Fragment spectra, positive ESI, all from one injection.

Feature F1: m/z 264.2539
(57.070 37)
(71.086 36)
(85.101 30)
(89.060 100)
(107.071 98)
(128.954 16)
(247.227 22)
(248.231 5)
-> C14H34NO3+; most likely C14H30O3 as [M+NH4]+. No structure assigned. Eluted at 5.2 min.
Annotated peaks: 247.227 C14H31O3+; 107.071 C4H11O3+; 85.101 C6H13+; 71.086 C5H11+; 57.070 C4H9+
Chance of each structure for C14H30O3 [M+NH4]+: 2-(2-decoxyethoxy)ethanol, CCCCCCCCCCOCCOCCO, p=0.24; 2-[2-(8-methylnonoxy)ethoxy]ethanol, CC(C)CCCCCCCOCCOCCO, p=0.08; 2-[2-(7-methylnonoxy)ethoxy]ethanol, CCC(C)CCCCCCOCCOCCO, p=0.04; none of these, p=0.64

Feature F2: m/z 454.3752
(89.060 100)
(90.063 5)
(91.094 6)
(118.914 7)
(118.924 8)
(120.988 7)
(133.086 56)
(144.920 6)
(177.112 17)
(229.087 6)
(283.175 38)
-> C23H52NO7+; most likely C23H48O7 as [M+NH4]+. No structure assigned. Likely class: Organooxygen compounds. Eluted at 5.5 min.
Annotated peaks: 283.175 C12H27O7+; 177.112 C8H17O4+; 133.086 C6H13O3+; 89.060 C4H9O2+
Chance of each structure for C23H48O7 [M+NH4]+: CCCCCCCCCCCOCCOCCOCCOCCOCCOCCO, p=0.13; CCCCCCCCCC(C)OCCOCCOCCOCCOCCOCCO (in silico), p=0.11; CCCCCCC(CCCC)OCCOCCOCCOCCOCCOCCO, p=0.03; CCCCCCCCC(CC)OCCOCCOCCOCCOCCOCCO (in silico), p=0.03; none of these, p=0.70

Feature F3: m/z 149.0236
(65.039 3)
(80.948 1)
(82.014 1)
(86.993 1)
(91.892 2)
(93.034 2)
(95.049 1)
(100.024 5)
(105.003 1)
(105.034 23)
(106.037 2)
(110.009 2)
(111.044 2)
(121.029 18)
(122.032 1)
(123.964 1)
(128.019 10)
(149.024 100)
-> Composition C8H5O3+; not identified further. Eluted at 5.7 min.
Annotated peaks: 149.024 C8H5O3+ precursor; 121.029 C7H5O2+; 105.034 C7H5O+; 93.034 C6H5O+; 65.039 C5H5+

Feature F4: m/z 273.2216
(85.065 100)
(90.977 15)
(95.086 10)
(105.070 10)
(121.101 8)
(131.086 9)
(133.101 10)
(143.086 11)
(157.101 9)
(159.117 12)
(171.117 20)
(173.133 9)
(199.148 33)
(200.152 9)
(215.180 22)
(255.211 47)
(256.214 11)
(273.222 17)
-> Composition C19H29O+; not identified further. Eluted at 5.8 min.
Annotated peaks: 273.222 C19H29O+ precursor; 255.211 C19H27+; 215.180 C16H23+; 199.148 C15H19+; 173.133 C13H17+; 171.117 C13H15+; 159.117 C12H15+; 157.101 C12H13+; 143.086 C11H11+; 133.101 C10H13+; 131.086 C10H11+; 121.101 C9H13+; 105.070 C8H9+; 95.086 C7H11+; 85.065 C5H9O+

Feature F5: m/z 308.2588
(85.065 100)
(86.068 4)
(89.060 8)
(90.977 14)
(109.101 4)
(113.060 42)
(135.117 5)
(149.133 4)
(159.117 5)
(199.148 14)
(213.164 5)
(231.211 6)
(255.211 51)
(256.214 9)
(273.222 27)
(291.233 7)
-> C19H34NO2+; most likely C19H30O2 as [M+NH4]+. No structure assigned. Eluted at 5.8 min.
Annotated peaks: 291.233 C19H31O2+; 273.222 C19H29O+; 255.211 C19H27+; 231.211 C17H27+; 213.164 C16H21+; 159.117 C12H15+; 149.133 C11H17+; 135.117 C10H15+; 113.060 C6H9O2+; 109.101 C8H13+; 85.065 C5H9O+
Chance of each structure for C19H30O2 [M+NH4]+: Androsterone, CC12CCC3C(CCC4CC(O)CCC43C)C1CCC2=O, p=0.11; 3-Hydroxyandrostan-16-one, CC12CCC3C(CCC4CC(O)CCC43C)C1CC(=O)C2, p=0.11; none of these, p=0.78

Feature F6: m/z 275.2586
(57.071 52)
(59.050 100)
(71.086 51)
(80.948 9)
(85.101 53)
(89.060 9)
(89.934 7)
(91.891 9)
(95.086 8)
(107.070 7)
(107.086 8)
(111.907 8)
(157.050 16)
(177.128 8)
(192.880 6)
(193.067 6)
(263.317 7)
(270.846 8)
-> C16H35O3+; most likely C16H34O3 as [M+H]+. No structure assigned. Eluted at 6.0 min.
Annotated peaks: 107.086 C8H11+; 107.070 C4H11O3+; 95.086 C7H11+; 85.101 C6H13+; 71.086 C5H11+; 59.050 C3H7O+; 57.071 C4H9+
Chance of each structure for C16H34O3 [M+H]+: 1-(1-decoxypropan-2-yloxy)propan-2-ol, CCCCCCCCCCOCC(C)OCC(C)O, p=0.11; CC(C)CCCC(C)CCOCC(C)OCC(C)O (in silico), p=0.08; none of these, p=0.81

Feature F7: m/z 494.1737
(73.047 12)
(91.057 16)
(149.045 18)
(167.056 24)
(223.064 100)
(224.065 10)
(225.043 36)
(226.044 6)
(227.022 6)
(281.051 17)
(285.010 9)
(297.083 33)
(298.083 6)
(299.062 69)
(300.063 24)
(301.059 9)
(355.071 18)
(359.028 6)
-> Unassigned. Eluted at 6.2 min.

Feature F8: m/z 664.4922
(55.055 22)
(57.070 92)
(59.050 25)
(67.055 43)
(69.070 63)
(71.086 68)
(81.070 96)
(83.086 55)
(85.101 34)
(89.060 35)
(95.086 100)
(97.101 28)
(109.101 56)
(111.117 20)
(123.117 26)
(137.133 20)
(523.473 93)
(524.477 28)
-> phosphatidylethanolamine; PE 30:0; C35H70NO8P; [M+H]+. Eluted at 6.8 min.
Annotated peaks: 523.473 C33H63O4+; 137.133 C10H17+; 123.117 C9H15+; 111.117 C8H15+; 109.101 C8H13+; 97.101 C7H13+; 95.086 C7H11+; 85.101 C6H13+; 83.086 C6H11+; 81.070 C6H9+; 71.086 C5H11+; 69.070 C5H9+; 67.055 C5H7+; 59.050 C3H7O+; 57.070 C4H9+; 55.055 C4H7+

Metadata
MS platform: Q Exactive
Method: C18 positive mode DDA Q Exactive
Run type: blank
Study: Maternal Infant Mouse Antibiotics
Keywords: antibiotics, milk
Accession: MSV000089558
